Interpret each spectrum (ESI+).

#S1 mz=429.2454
[70.0654,999] [C4H8N+]
[84.0809,275] [C5H10N+]
[99.0917,47] [C5H11N2+]
[127.0866,222] [C6H11N2O+]
[129.1022,742] [C6H13N2O+]
[155.0815,102] [C7H11N2O2+]
[187.1079,57] [C8H15N2O3+]
[204.1344,132] [C8H18N3O3+]
[226.1222,48] [C15H16NO+]
[226.1551,446] [C11H20N3O2+]
[283.1759,68] [C13H23N4O3+]
[301.1864,203] [C13H25N4O4+]
[358.2095,63]
[429.2458,820] [C18H33N6O6+ precursor]
Annotation: Ion C18H33N6O6+, likely [M+H]+ of C18H32N6O6; structure open. Likely class: Polypeptides. It comes off at 1.1 min.

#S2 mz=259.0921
[81.0336,374] [C5H5O+]
[87.0554,658] [C3H7N2O+]
[97.0284,317] [C5H5O2+]
[104.1070,421]
[105.1103,540]
[108.0444,478] [C6H6NO+]
[122.0600,554] [C7H8NO+]
[150.0550,431] [C8H8NO2+]
[152.0342,266] [C7H6NO3+]
[154.0499,299] [C7H8NO3+]
[166.0499,362] [C8H8NO3+]
[194.0448,756] [C9H8NO4+]
[211.0714,999] [C9H11N2O4+]
[259.0904,280] [C10H15N2O6+ precursor]
Annotation: The ion is C10H15N2O6+. It comes off at 1.1 min.

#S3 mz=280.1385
[72.0811,348] [C4H10N+]
[84.0809,189] [C5H10N+]
[85.0285,68] [C4H5O2+]
[97.0284,99] [C5H5O2+]
[102.0913,81] [C5H12NO+]
[118.0862,229] [C5H12NO2+]
[127.0389,87]
[130.0863,132] [C6H12NO2+]
[143.0577,64]
[198.1125,180] [C10H16NO3+]
[216.1233,608] [C10H18NO4+]
[234.1336,123] [C10H20NO5+]
[244.1178,495] [C11H18NO5+]
[262.1283,999] [C11H20NO6+]
Annotation: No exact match. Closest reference: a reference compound, CC(C)(C)C(N)C(=O)OCC(=O)C(O)C(O)C(O)CO ([M+H]+ 294.1547), shifted by -14.0157 (-CH2). That gives C11H21NO7 ([M+H]+). Likely change: one CH2 fewer (demethylated form or lower homolog). The link is tentative. It comes off at 1.4 min.

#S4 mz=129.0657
[83.0605,999] [C4H7N2+]
[84.0809,130]
[129.0658,294] [C5H9N2O2+ precursor]
Annotation: The ion is C5H9N2O2+. Likely class: Carboxylic acids and derivatives. It comes off at 1.1 min.
Candidates, with the chance of each: Glutamine, NC(=O)CCC(N)C(=O)O as [M+H-H2O]+ 30%; 2-Amino-4-cyanobutanoic acid, N#CCCC(N)C(=O)O as [M+H]+ 17%; 5-amino-3,4-dihydro-2H-pyrrole-2-carboxylic acid, NC1=NC(C(=O)O)CC1 as [M+H]+ 6%; something else 47%

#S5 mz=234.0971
[74.0603,244] [C3H8NO+]
[87.0316,167]
[90.0550,424] [C3H8NO2+]
[97.0284,509] [C5H5O2+]
[102.0550,530] [C4H8NO2+]
[112.0393,259] [C5H6NO2+]
[127.0390,182] [C6H7O3+]
[143.0577,327]
[161.0684,134]
[168.0656,148] [C8H10NO3+]
[170.0812,323] [C8H12NO3+]
[188.0918,517] [C8H14NO4+]
[216.0869,999] [C9H14NO5+]
[234.0972,566] [C9H16NO6+ precursor]
Annotation: The ion is C9H16NO6+. Likely class: Carboxylic acids and derivatives. It comes off at 1.1 min.

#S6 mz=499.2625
[70.0654,519] [C4H8N+]
[86.0601,53] [C4H8NO+]
[112.0869,227] [C5H10N3+]
[127.0866,146] [C6H11N2O+]
[140.0819,46] [C6H10N3O+]
[154.0974,39] [C7H12N3O+]
[155.0815,96] [C7H11N2O2+]
[157.1085,84] [C6H13N4O+]
[169.1084,353] [C7H13N4O+]
[189.0870,190] [C7H13N2O4+]
[197.1033,131] [C8H13N4O2+]
[286.1391,70] [C12H20N3O5+]
[482.2359,63] [C20H32N7O7+]
[499.2625,999] [C20H35N8O7+ precursor]
Annotation: Ion C20H35N8O7+, likely [M+H]+ of C20H34N8O7; structure open. Likely class: Polypeptides. It comes off at 1.2 min.
Candidates for C20H34N8O7 [M+H]+, with the chance of each: N=C(N)NCCCC(N)C(=O)NCC(=O)N1CCCC1C(=O)N1CC(O)CC1C(=O)NCC(=O)O (in silico) 15%; something else 85%

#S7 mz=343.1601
[70.0654,999] [C4H8N+]
[84.0446,51] [C4H6NO+]
[84.0809,51] [C5H10N+]
[85.0285,132] [C4H5O2+]
[86.0601,112] [C4H8NO+]
[116.0707,47] [C5H10NO2+]
[127.0390,86] [C6H7O3+]
[127.0866,958] [C6H11N2O+]
[129.1021,47] [C6H13N2O+]
[145.0495,48] [C6H9O4+]
[155.0815,491] [C7H11N2O2+]
[181.0968,57] [C9H13N2O2+]
[189.0870,158] [C7H13N2O4+]
[209.0922,67] [C10H13N2O3+]
Annotation: Ion C14H23N4O6+, likely [M+H]+ of C14H22N4O6; structure open. It comes off at 1.2 min.
Candidates for C14H22N4O6 [M+H]+, with the chance of each: NCC(=O)N1CCCC1C(=O)N1CC(O)CC1C(=O)NCC(=O)O (in silico) 20%; something else 80%

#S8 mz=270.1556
[70.0654,90] [C4H8N+]
[86.0601,56] [C4H8NO+]
[98.0601,50] [C5H8NO+]
[110.0712,29] [C5H8N3+]
[120.0806,36] [C8H10N+]
[141.0660,44] [C6H9N2O2+]
[164.1184,55] [C9H14N3+]
[165.1024,157] [C9H13N2O+]
[183.1129,152] [C9H15N2O2+]
[210.1238,369] [C10H16N3O2+]
[211.1078,621] [C10H15N2O3+]
[236.1030,37]
[253.1293,52] [C11H17N4O3+]
[270.1559,999] [C11H20N5O3+ precursor]
Annotation: The ion is C11H20N5O3+. Likely class: Carboxylic acids and derivatives. It comes off at 1.2 min.

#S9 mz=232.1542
[70.0654,45] [C4H8N+]
[85.0285,999] [C4H5O2+]
[173.0808,126] [C8H13O4+]
[232.1548,277] [C11H22NO4+ precursor]
Annotation: acylcarnitine; CAR 4:0; C11H21NO4; [M+H]+. It comes off at 1.3 min.

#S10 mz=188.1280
[70.0654,88] [C4H8N+]
[71.0733,73]
[72.0810,46] [C4H10N+]
[84.0809,58] [C5H10N+]
[86.0965,82] [C5H12N+]
[124.1121,128] [C8H14N+]
[142.1227,999] [C8H16NO+]
[188.1281,207] [C9H18NO3+ precursor]
Annotation: Level 3: related to the [M+H]+ ion of a known compound, CC(C)C(NCC(O)C(O)CO)C(=O)O, with -H2O2 (-34.0055 Da). That gives C9H17NO3 ([M+H]+). Reads as H2O2 fewer. Treat the relationship as a lead only. It comes off at 1.3 min.

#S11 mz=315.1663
[70.0654,109] [C4H8N+]
[84.0445,175] [C4H6NO+]
[84.0809,999] [C5H10N+]
[118.0862,99] [C5H12NO2+]
[129.1022,786] [C6H13N2O+]
[130.0863,265] [C6H12NO2+]
[139.0866,52] [C7H11N2O+]
[141.0658,52] [C6H9N2O2+]
[147.1128,136] [C6H15N2O2+]
[169.0606,63] [C7H9N2O3+]
[204.1341,49] [C8H18N3O3+]
[240.1343,88] [C11H18N3O3+]
[267.1336,51]
[315.1656,860] [C13H23N4O5+ precursor]
Annotation: Ion C13H23N4O5+, likely [M+H]+ of C13H22N4O5; structure open. It comes off at 1.2 min.
Candidates for C13H22N4O5 [M+H]+, with the chance of each: PyroGlu-Gly-Lys, NCCCCC(NC(=O)CNC(=O)C1CCC(=O)N1)C(=O)O 30%; something else 70%

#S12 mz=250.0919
[84.0445,498] [C4H6NO+]
[88.0394,329] [C3H6NO2+]
[97.0284,806] [C5H5O2+]
[106.0499,385] [C3H8NO3+]
[118.0499,310] [C4H8NO3+]
[130.0499,808] [C5H8NO3+]
[138.0549,223] [C7H8NO2+]
[142.0499,205] [C6H8NO3+]
[143.0578,271]
[172.0605,388] [C7H10NO4+]
[184.0605,380] [C8H10NO4+]
[202.0709,220] [C8H12NO5+]
[232.0816,999] [C9H14NO6+]
[250.0921,759] [C9H16NO7+ precursor]
Annotation: The ion is C9H16NO7+. It comes off at 1.1 min.
Candidates for C9H17NO8 [M+H-H2O]+, with the chance of each: N-(1-Deoxy-1-fructosyl)serine, O=C(O)C(CO)NCC1(O)OC(CO)C(O)C1O 6%; O=C(O)C(CO)NCC(=O)C(O)C(O)C(O)CO 5%; O=C(O)C(CO)NCC1(O)OCC(O)C(O)C1O 5%; O=CC(NC(CO)C(=O)O)C(O)C(O)C(O)CO (in silico) 3%; something else 81%

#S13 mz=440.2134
[70.0654,999] [C4H8N+]
[84.0809,73] [C5H10N+]
[86.0601,166] [C4H8NO+]
[86.0965,56] [C5H12N+]
[116.0706,168] [C5H10NO2+]
[127.0866,852] [C6H11N2O+]
[143.0816,58] [C6H11N2O2+]
[155.0815,447] [C7H11N2O2+]
[171.0764,97] [C7H11N2O3+]
[173.0922,109] [C7H13N2O3+]
[268.1287,69] [C12H18N3O4+]
[286.1393,274] [C12H20N3O5+]
[325.1505,128] [C14H21N4O5+]
[440.2144,240] [C19H30N5O7+ precursor]
Annotation: Ion C19H30N5O7+, likely [M+H]+ of C19H29N5O7; structure open. It comes off at 1.3 min.
Candidates for C19H29N5O7 [M+H]+, with the chance of each: NCC(=O)N1CCCC1C(=O)N1CC(O)CC1C(=O)NCC(=O)N1CCCC1C(=O)O 48%; something else 52%

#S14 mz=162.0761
[70.0654,205] [C4H8N+]
[73.0109,431]
[74.0239,207] [C2H4NO2+]
[74.0603,571] [C3H8NO+]
[75.0265,278]
[84.0445,370] [C4H6NO+]
[85.0649,356] [C5H9O+]
[90.0372,356]
[102.0550,999] [C4H8NO2+]
[102.0913,452]
[116.0528,838]
[120.0655,234] [C4H10NO3+]
[144.0656,191] [C6H10NO3+]
[162.0761,164] [C6H12NO4+ precursor]
Annotation: Ion C6H12NO4+, likely [M+H]+ of C6H11NO4; structure open. It comes off at 1.3 min.
Candidates for C6H11NO4 [M+H]+, with the chance of each: N-acetyl-threonine, CC(=O)NC(C(=O)O)C(C)O 18%; 2-acetamido-4-hydroxybutanoic acid, CC(=O)NC(CCO)C(=O)O 5%; O-Acetyl-L-homoserine, CC(=O)OCCC(N)C(=O)O 4%; something else 73%

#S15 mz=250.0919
[84.0445,999] [C4H6NO+]
[85.0285,406] [C4H5O2+]
[98.0600,458] [C5H8NO+]
[114.0550,411] [C5H8NO2+]
[126.0549,987] [C6H8NO2+]
[130.0499,614] [C5H8NO3+]
[140.0706,370] [C7H10NO2+]
[142.0499,347] [C6H8NO3+]
[148.0604,971] [C5H10NO4+]
[168.0655,370] [C8H10NO3+]
[186.0761,369] [C8H12NO4+]
[204.0867,685] [C8H14NO5+]
[214.0710,388] [C9H12NO5+]
[250.0919,810] [C9H16NO7+ precursor]
Annotation: Ion C9H16NO7+, likely [M+H]+ of C9H15NO7; structure open. It comes off at 1.4 min.
Candidates for C9H15NO7 [M+H]+, with the chance of each: O=C(O)CCC(NCCC(O)C(=O)O)C(=O)O (in silico) 15%; CC(N=CC1(O)OCC(O)C(O)C1O)C(=O)O 3%; O=C(O)CCC(NCC(O)CC(=O)O)C(=O)O (in silico) 3%; something else 79%

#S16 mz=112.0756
[84.0445,999] [C4H6NO+]
[84.0809,126] [C5H10N+]
[95.0240,57]
[112.0757,973] [C6H10NO+ precursor]
Annotation: The ion is C6H10NO+. It comes off at 1.4 min.

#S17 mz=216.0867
[97.0284,999] [C5H5O2+]
[98.0600,120] [C5H8NO+]
[98.9841,68]
[112.0393,707] [C5H6NO2+]
[122.0600,355] [C7H8NO+]
[124.0757,74] [C7H10NO+]
[126.0550,99] [C6H8NO2+]
[140.0705,143] [C7H10NO2+]
[143.0577,636]
[152.0706,104] [C8H10NO2+]
[168.0656,213] [C8H10NO3+]
[170.0812,475] [C8H12NO3+]
[198.1125,65]
[216.0868,606] [C9H14NO5+ precursor]
Annotation: The ion is C9H14NO5+. It comes off at 1.1 min.

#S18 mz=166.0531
[74.0239,999] [C2H4NO2+]
[75.0266,210]
[102.0550,217] [C4H8NO2+ (piece *CCC(N)C(=O)O)]
[149.0268,156] [C5H9O3S+]
[166.0532,83] [C5H12NO3S+ precursor]
Annotation: [M+H]+ of Methionine sulfoxide (C5H11NO3S); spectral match. CS(=O)CCC(N)C(=O)O. It comes off at 1.1 min.

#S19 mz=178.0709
[72.0447,972] [C3H6NO+]
[76.0395,274] [C2H6NO2+]
[85.0285,145] [C4H5O2+]
[88.0393,317] [C3H6NO2+]
[91.0542,145]
[96.0444,439] [C5H6NO+]
[103.0390,332] [C4H7O3+]
[114.0549,202] [C5H8NO2+]
[118.0498,999] [C4H8NO3+]
[119.0491,239]
[132.0655,301] [C5H10NO3+]
[142.0499,307] [C6H8NO3+]
[142.0863,134]
[178.0708,86] [C6H12NO5+ precursor]
Annotation: The ion is C6H12NO5+. Likely class: Carboxylic acids and derivatives. It comes off at 1.1 min.

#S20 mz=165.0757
[71.0494,191] [C4H7O+]
[73.0287,134] [C3H5O2+]
[81.0336,298] [C5H5O+]
[83.0493,856] [C5H7O+]
[85.0285,999] [C4H5O2+]
[87.0441,60] [C4H7O2+]
[91.0390,117] [C3H7O3+]
[99.0441,479] [C5H7O2+]
[103.0390,107] [C4H7O3+]
[111.0440,465] [C6H7O2+]
[117.0545,62] [C5H9O3+]
[129.0546,317] [C6H9O3+]
[147.0652,215] [C6H11O4+]
[165.0759,390] [C6H13O5+ precursor]
Annotation: The ion is C6H13O5+. It comes off at 1.1 min.

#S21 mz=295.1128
[81.0336,112] [C5H5O+]
[87.0553,312] [C3H7N2O+]
[108.0443,140] [C6H6NO+]
[122.0600,148] [C7H8NO+]
[133.0608,148] [C4H9N2O3+]
[150.0550,130] [C8H8NO2+]
[154.0498,85] [C7H8NO3+]
[165.0659,79] [C8H9N2O2+]
[166.0499,120] [C8H8NO3+]
[194.0448,289] [C9H8NO4+]
[197.0920,82] [C9H13N2O3+]
[211.0714,999] [C9H11N2O4+]
[259.0922,769] [C10H15N2O6+]
[277.1028,115] [C10H17N2O7+]
Annotation: Ion C10H19N2O8+, likely [M+H]+ of C10H18N2O8; structure open. Likely class: Carboxylic acids and derivatives. It comes off at 1.1 min.
Candidates for C10H18N2O8 [M+H]+, with the chance of each: Fructose-asparagine, NC(=O)CC(NCC(=O)C(O)C(O)C(O)CO)C(=O)O 31%; NC(=O)CC(NCC1(O)OCC(O)C(O)C1O)C(=O)O 4%; NC(=O)CC(NC(C=O)C(O)C(O)C(O)CO)C(=O)O (in silico) 4%; something else 61%

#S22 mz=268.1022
[84.0445,318] [C4H6NO+]
[88.0394,244] [C3H6NO2+]
[97.0284,552] [C5H5O2+]
[106.0499,357] [C3H8NO3+]
[118.0498,231] [C4H8NO3+]
[130.0499,604] [C5H8NO3+]
[138.0548,134] [C7H8NO2+]
[142.0499,136] [C6H8NO3+]
[143.0577,174]
[172.0604,313] [C7H10NO4+]
[184.0604,247] [C8H10NO4+]
[202.0709,199] [C8H12NO5+]
[232.0816,869] [C9H14NO6+]
[250.0920,999] [C9H16NO7+]
Annotation: Ion C9H18NO8+, likely [M+H]+ of C9H17NO8; structure open. It comes off at 1.1 min.
Candidates for C9H17NO8 [M+H]+, with the chance of each: N-(1-Deoxy-1-fructosyl)serine, O=C(O)C(CO)NCC1(O)OC(CO)C(O)C1O 11%; something else 89%

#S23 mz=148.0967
[74.0239,92] [C2H4NO2+]
[74.0603,81] [C3H8NO+]
[84.0445,999] [C4H6NO+]
[85.0107,98]
[86.9900,62]
[102.0372,57]
[102.0550,379] [C4H8NO2+]
[102.0913,156] [C5H12NO+]
[105.0005,40]
[130.0499,166]
[131.0161,54]
Annotation: The ion is C6H14NO3+. It comes off at 1.3 min.

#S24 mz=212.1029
[70.0654,128] [C4H8N+]
[87.0441,51] [C4H7O2+]
[96.0808,26] [C6H10N+]
[108.0444,32] [C6H6NO+]
[115.0865,29] [C5H11N2O+]
[126.0548,36] [C6H8NO2+]
[138.1025,97] [C7H12N3+]
[166.0975,605] [C8H12N3O+]
[184.1080,158] [C8H14N3O2+]
[194.0811,27]
[195.1127,96]
[212.1034,999] [C9H14N3O3+ precursor]
Annotation: The ion is C9H14N3O3+. It comes off at 1.3 min.

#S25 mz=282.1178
[74.0603,222] [C3H8NO+]
[85.0285,180] [C4H5O2+]
[97.0285,456] [C5H5O2+]
[98.0601,367] [C5H8NO+]
[102.0550,353] [C4H8NO2+]
[120.0656,336] [C4H10NO3+]
[144.0656,598] [C6H10NO3+]
[156.0654,171] [C7H10NO3+]
[186.0761,421] [C8H12NO4+]
[198.0761,211] [C9H12NO4+]
[200.0917,159] [C9H14NO4+]
[201.0519,167]
[246.0971,999] [C10H16NO6+]
[264.1076,772] [C10H18NO7+]
Annotation: Ion C10H20NO8+, likely [M+H]+ of C10H19NO8; structure open. It comes off at 1.1 min.
Candidates for C10H19NO8 [M+H]+, with the chance of each: CC(O)C(NCC1(O)OCC(O)C(O)C1O)C(=O)O 9%; CC(O)C(NCC(=O)C(O)C(O)C(O)CO)C(=O)O 6%; CC(O)C(NC(C=O)C(O)C(O)C(O)CO)C(=O)O (in silico) 6%; N-(1-Deoxy-1-fructosyl)threonine, CC(O)C(NCC1(O)OC(CO)C(O)C1O)C(=O)O 4%; something else 75%

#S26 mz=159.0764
[70.0654,999] [C4H8N+]
[86.0601,47] [C4H8NO+]
[113.0709,619] [C5H9N2O+]
[114.0550,132] [C5H8NO2+]
[115.0866,57] [C5H11N2O+]
[159.0765,218] [C6H11N2O3+ precursor]
Annotation: The ion is C6H11N2O3+. It comes off at 1.1 min.

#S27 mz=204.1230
[84.0445,69] [C4H6NO+]
[85.0285,999] [C4H5O2+]
[126.0549,82] [C6H8NO2+]
[138.0549,161] [C7H8NO2+]
[144.0655,46] [C6H10NO3+]
[145.0495,97] [C6H9O4+]
[204.1230,250] [C9H18NO4+ precursor]
Annotation: The ion is C9H18NO4+. Likely class: Fatty Acyls. It comes off at 1.2 min.

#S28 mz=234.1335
[84.0809,86] [C5H10N+]
[86.0965,356] [C5H12N+]
[88.0393,60] [C3H6NO2+]
[96.0444,61] [C5H6NO+]
[98.0964,75] [C6H12N+]
[128.1069,294] [C7H14NO+]
[132.1019,202] [C6H14NO2+]
[158.1178,50] [C8H16NO2+]
[170.1176,70] [C9H16NO2+]
[174.1125,112] [C8H16NO3+]
[188.1282,999] [C9H18NO3+]
[198.1126,58] [C10H16NO3+]
[216.1231,152] [C10H18NO4+]
[234.1340,206] [C10H20NO5+ precursor]
Annotation: Ion C10H20NO5+, likely [M+H]+ of C10H19NO5; structure open. It comes off at 1.3 min.
Candidates for C10H19NO5 [M+H]+, with the chance of each: CC(C)CC(NCC(O)CC(=O)O)C(=O)O (in silico) 16%; CC(C)CC(NCCC(O)C(=O)O)C(=O)O 11%; something else 73%

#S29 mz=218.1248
[70.0654,431] [C4H8N+]
[112.0870,73] [C5H10N3+]
[113.0709,53] [C5H9N2O+]
[115.0868,43] [C5H11N2O+]
[116.0706,254] [C5H10NO2+]
[130.0975,114] [C5H12N3O+]
[158.0925,138] [C6H12N3O2+]
[159.0765,65] [C6H11N2O3+]
[175.1190,999] [C6H15N4O2+]
[201.0982,189] [C7H13N4O3+]
[218.1247,302] [C7H16N5O3+ precursor]
Annotation: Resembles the [M+H]+ spectrum of Valylarginine (CC(C)C(N)C(=O)NC(CCCN=C(N)N)C(=O)O, m/z 274.1874); the precursor differs by -C4H8. So [M+H]+ of C7H15N5O3. The formula is firmer than the structure. It comes off at 1.1 min.

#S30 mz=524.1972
[91.0542,63] [C7H7+]
[119.0492,154] [C8H7O+]
[123.0440,241] [C7H7O2+]
[136.0757,870]
[147.0440,154] [C9H7O2+]
[165.0547,731] [C9H9O3+]
[182.0812,999] [C9H12NO3+]
Annotation: The ion is best explained as C21H34NO14+. It comes off at 1.2 min.

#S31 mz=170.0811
[134.0600,468] [C8H8NO+]
[152.0706,999] [C8H10NO2+]
[170.0812,160] [C8H12NO3+ precursor]
Annotation: pyridoxine, Cc1ncc(CO)c(CO)c1O; C8H11NO3, [M+H]+. No standard was run. Likely class: Pyridines and derivatives. It comes off at 1.2 min.
Candidates for C8H11NO3 [M+H]+, with the chance of each: pyridoxine, Cc1ncc(CO)c(CO)c1O 91%; something else 9%

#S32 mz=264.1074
[74.0603,257] [C3H8NO+]
[97.0285,686] [C5H5O2+]
[98.0601,623] [C5H8NO+]
[102.0550,429] [C4H8NO2+]
[110.0601,191] [C6H8NO+]
[120.0656,337] [C4H10NO3+]
[140.0708,197] [C7H10NO2+]
[144.0656,775] [C6H10NO3+]
[156.0655,231] [C7H10NO3+]
[186.0760,495] [C8H12NO4+]
[198.0760,270] [C9H12NO4+]
[200.0918,209] [C9H14NO4+]
[246.0972,999] [C10H16NO6+]
[264.1075,586] [C10H18NO7+ precursor]
Annotation: The ion is C10H18NO7+. It comes off at 1.1 min.

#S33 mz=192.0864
[74.0603,87] [C3H8NO+]
[85.0285,145] [C4H5O2+]
[86.0601,999] [C4H8NO+]
[90.0550,481] [C3H8NO2+]
[102.0550,164] [C4H8NO2+]
[103.0390,187] [C4H7O3+]
[110.0601,435] [C6H8NO+]
[128.0706,212] [C6H10NO2+]
[132.0655,470] [C5H10NO3+]
[143.0190,141]
[146.0812,986] [C6H12NO3+]
[156.0655,255] [C7H10NO3+]
[161.0294,97]
[192.0867,152] [C7H14NO5+ precursor]
Annotation: Ion C7H14NO5+, likely [M+H]+ of C7H13NO5; structure open. It comes off at 1.1 min.
Candidates for C7H13NO5 [M+H]+, with the chance of each: CC(NCC(O)CC(=O)O)C(=O)O (in silico) 14%; something else 86%

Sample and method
Organism: Penicillium
Acquired on: Q Exactive
Preparation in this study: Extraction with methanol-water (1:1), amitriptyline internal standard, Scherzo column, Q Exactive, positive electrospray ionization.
Material: fungal Filtrate
Method: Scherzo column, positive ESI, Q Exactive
Extract: methanol-water (1:1)
Data set: Tomato Endophyte Positive Mode
MassIVE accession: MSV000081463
